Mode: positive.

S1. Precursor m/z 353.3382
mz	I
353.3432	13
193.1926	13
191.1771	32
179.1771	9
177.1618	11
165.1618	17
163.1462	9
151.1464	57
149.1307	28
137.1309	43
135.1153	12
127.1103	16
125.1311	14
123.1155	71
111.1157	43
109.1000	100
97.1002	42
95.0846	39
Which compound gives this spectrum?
Fragment formulas: 151.1464 C11H19+, 137.1309 C10H17+, 123.1155 C9H15+, 111.1157 C8H15+, 109.1000 C8H13+, 97.1002 C7H13+. Likely formula C23H44O2 ([M+H]+, ion C23H45O2+). Retention 24.1 min.

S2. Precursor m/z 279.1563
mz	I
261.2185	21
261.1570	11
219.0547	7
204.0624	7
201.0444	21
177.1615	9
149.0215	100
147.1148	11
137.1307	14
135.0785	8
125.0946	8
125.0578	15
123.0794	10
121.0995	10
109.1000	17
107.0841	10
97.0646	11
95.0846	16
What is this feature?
Fragment formulas: 149.0215 C8H5O3+, 147.1148 C11H15+, 137.1307 C10H17+, 125.0578 C7H9O2+, 109.1000 C8H13+, 95.0846 C7H11+. Likely formula C16H22O4 ([M+H]+, ion C16H23O4+). Retention 25.8 min.
Ranked candidates for C16H22O4 [M+H]+: Dibutyl phthalate, CCCCOC(=O)c1ccccc1C(=O)OCCCC 20% | not listed 80%

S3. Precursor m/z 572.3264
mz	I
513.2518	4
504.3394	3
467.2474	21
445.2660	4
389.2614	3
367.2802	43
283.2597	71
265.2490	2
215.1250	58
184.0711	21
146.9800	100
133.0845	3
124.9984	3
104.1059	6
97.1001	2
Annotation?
Likely formula C27H52NO8P ([M+Na]+, ion C27H52NNaO8P+). Likely class: Glycerophospholipids. Retention 20.5 min.
Ranked candidates for C27H52NO8P [M+Na]+: CCCCCCCCC=CCCCCCCCC(=O)OCC(COP(=O)([O-])OCC[N+](C)(C)C)OC=O 10% | not listed 90%

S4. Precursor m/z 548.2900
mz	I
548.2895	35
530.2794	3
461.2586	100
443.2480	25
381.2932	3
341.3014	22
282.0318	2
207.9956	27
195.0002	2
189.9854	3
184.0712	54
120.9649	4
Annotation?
Assigned ions: 461.2586 C21H43NaO7P+, 443.2480 C21H41NaO6P+, 341.3014 C21H41O3+, 207.9956 C3H8NNaO6P+. [M+Na]+ of LPS 18:0, C24H48NO9P. Retention 20.7 min.

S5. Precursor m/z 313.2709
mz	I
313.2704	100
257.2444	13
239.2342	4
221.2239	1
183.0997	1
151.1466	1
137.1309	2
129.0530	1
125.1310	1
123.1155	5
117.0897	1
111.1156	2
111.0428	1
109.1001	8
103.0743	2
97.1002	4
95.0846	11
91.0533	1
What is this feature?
Fragment formulas: 257.2444 C16H33O2+, 123.1155 C9H15+, 109.1001 C8H13+, 95.0846 C7H11+. Ion formula C19H37O3+; adduct and structure open. Likely class: Glycerolipids. Retention 24.5 min.

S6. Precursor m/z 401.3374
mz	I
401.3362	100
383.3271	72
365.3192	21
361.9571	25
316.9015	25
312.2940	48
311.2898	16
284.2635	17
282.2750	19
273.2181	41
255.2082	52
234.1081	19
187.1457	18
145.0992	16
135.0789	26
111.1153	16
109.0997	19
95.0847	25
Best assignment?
Fragments: 383.3271 C27H43O+, 255.2082 C19H27+. Ion formula C27H45O2+; adduct and structure open. Retention 24.9 min.
Ranked candidates: CC(C)CC=CC(C)(O)C1CCC2C3CC=C4CC(O)CCC4(C)C3CCC21C as [M+H]+ 5% | 20,22-dihydroxycholesterol, CC(C)CCC(O)C(C)(O)C1CCC2C3CC=C4CC(O)CCC4(C)C3CCC21C as [M+H-H2O]+ 5% | CC(C)=CCC(O)C(C)C1CCC2C3CC=C4CC(O)CCC4(C)C3CCC12C as [M+H]+ 4% | 7alpha,25-dihydroxycholesterol, CC(CCCC(C)(C)O)C1CCC2C3C(O)C=C4CC(O)CCC4(C)C3CCC12C as [M+H-H2O]+ 4% | not listed 82%

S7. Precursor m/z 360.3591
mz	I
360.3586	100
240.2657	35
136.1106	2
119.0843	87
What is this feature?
Peaks explained: 240.2657 C16H34N+, 119.0843 C9H11+. Ion formula C25H46N+; adduct and structure open. Retention 20.7 min.

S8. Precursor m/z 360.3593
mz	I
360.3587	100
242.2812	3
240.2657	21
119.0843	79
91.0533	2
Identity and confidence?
Peaks explained: 242.2812 C16H36N+, 240.2657 C16H34N+, 119.0843 C9H11+. Ion formula C25H46N+; adduct and structure open. Retention 23.0 min.

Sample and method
Sample origin: Homo sapiens
Acquired on: LTQ Orbitrap Velos
Preparation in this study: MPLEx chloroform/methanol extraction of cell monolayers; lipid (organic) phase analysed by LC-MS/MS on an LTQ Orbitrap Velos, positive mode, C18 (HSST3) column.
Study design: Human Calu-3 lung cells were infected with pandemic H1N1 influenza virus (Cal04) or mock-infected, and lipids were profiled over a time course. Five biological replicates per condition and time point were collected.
Sample: method: lipidomics LC-MS/MS, positive mode, C18 column, LTQ Orbitrap Velos; material: cultured lung cells, lipid extract; strain: Calu-3; extract: MPLEx chloroform/methanol, organic phase (lipids); treatment: pandemic H1N1 influenza virus (Cal04); time: 24 h
Data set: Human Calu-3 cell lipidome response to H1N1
